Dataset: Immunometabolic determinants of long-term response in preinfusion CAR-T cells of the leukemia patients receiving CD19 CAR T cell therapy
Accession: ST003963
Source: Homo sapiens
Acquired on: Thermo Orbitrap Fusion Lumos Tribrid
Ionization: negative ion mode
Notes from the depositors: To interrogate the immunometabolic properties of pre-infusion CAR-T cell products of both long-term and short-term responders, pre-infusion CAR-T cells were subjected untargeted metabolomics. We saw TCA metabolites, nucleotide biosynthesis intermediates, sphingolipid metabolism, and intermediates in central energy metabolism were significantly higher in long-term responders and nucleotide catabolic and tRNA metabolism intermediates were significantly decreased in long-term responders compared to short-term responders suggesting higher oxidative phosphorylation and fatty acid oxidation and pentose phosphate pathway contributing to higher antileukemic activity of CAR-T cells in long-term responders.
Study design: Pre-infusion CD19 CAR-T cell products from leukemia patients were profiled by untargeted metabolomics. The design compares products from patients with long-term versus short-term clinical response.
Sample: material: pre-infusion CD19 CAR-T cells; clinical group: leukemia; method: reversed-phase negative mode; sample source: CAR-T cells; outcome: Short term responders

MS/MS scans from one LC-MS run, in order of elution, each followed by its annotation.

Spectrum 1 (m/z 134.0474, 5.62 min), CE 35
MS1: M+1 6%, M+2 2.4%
65.014 35 C3HN2- (loss of C2H3N3)
68.025 12
92.025 119 C4H2N3- (loss of CH2N2)
107.036 375 C4H3N4- (loss of HCN)
116.920 5
134.047 999 C5H4N5- precursor
Assignment: [M-H]- of C5H5N5: Adenine, Nc1nc[nH]c2ncnc1-2. Estimated probability 0.95.
Chance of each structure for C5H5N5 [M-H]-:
  Adenine, Nc1nc[nH]c2ncnc1-2 0.95
  not listed 0.05

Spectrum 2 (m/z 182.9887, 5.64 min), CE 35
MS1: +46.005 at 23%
68.995 999 CF3-
81.870 27
92.901 30
94.917 87
112.985 787 C2F3O2- (loss of CHF3)
114.915 34
116.995 48
163.001 49
182.986 32 C3HF6O2- precursor
Assignment: Ion formula C3HF6O2-; adduct and structure open. Likely class: Organooxygen compounds. Estimated probability 0.92.

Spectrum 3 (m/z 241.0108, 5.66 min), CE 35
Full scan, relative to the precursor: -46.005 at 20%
116.995 849 C5F3-
137.001 999 C5HF4-
145.062 143
157.008 704 C5H2F5- (loss of CH2F2O2)
173.082 129
220.984 197
Assignment: Ion formula C6H4F7O2-; adduct and structure open. Estimated probability 1.00.

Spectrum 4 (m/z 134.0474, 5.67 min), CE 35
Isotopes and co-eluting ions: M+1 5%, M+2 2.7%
65.014 29 C3HN2- (loss of C2H3N3)
68.025 9
80.025 5 C3H2N3- (loss of C2H2N2)
92.025 87 C4H2N3- (loss of CH2N2)
107.036 365 C4H3N4- (loss of HCN)
134.047 999 C5H4N5- precursor
Assignment: C5H5N5, seen as [M-H]-. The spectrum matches Adenine, c1nc(N)c2nc[nH]c2n1 (MSI level 2). Compound class: Imidazopyrimidines.

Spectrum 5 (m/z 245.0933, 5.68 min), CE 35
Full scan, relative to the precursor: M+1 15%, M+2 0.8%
58.029 279 C2H4NO-
61.988 182
74.024 999 C2H4NO2-
75.028 172
98.024 228 C4H4NO2-
101.894 69
116.035 238 C4H6NO3-
116.050 246 C8H6N-
116.928 90
117.038 114
117.054 349
143.069 127
203.082 146 C11H11N2O2- (loss of C2H2O)
204.085 979
Assignment: Ion formula C13H13N2O3-; adduct and structure open. Likely class: Carboxylic acids and derivatives. Estimated probability 1.00.

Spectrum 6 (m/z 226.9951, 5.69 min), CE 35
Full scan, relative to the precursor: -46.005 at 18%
68.995 55 CF3-
92.995 925 C3F3-
93.909 55
130.983 93
131.079 37
142.992 999 C4F5- (loss of CH2F2O2)
158.978 85
162.998 649 C4HF6- (loss of CHFO2)
Assignment: Ion formula C5H2F7O2-; adduct and structure open. Estimated probability 0.99.

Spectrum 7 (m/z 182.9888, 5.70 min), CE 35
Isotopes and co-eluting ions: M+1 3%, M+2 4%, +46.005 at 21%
68.995 999 CF3-
94.917 20
112.985 794 C2F3O2- (loss of CHF3)
116.995 26
Assignment: Ion formula C3HF6O2-; adduct and structure open. Estimated probability 0.92.

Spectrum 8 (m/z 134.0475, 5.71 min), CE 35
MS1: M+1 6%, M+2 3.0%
65.014 28 C3HN2- (loss of C2H3N3)
68.025 10
92.025 114 C4H2N3- (loss of CH2N2)
107.036 354 C4H3N4- (loss of HCN)
134.047 999 C5H4N5- precursor
Assignment: [M-H]- of C5H5N5: Adenine, Nc1nc[nH]c2ncnc1-2. Estimated probability 0.95.
Chance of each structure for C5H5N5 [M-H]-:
  Adenine, Nc1nc[nH]c2ncnc1-2 0.95
  not listed 0.05
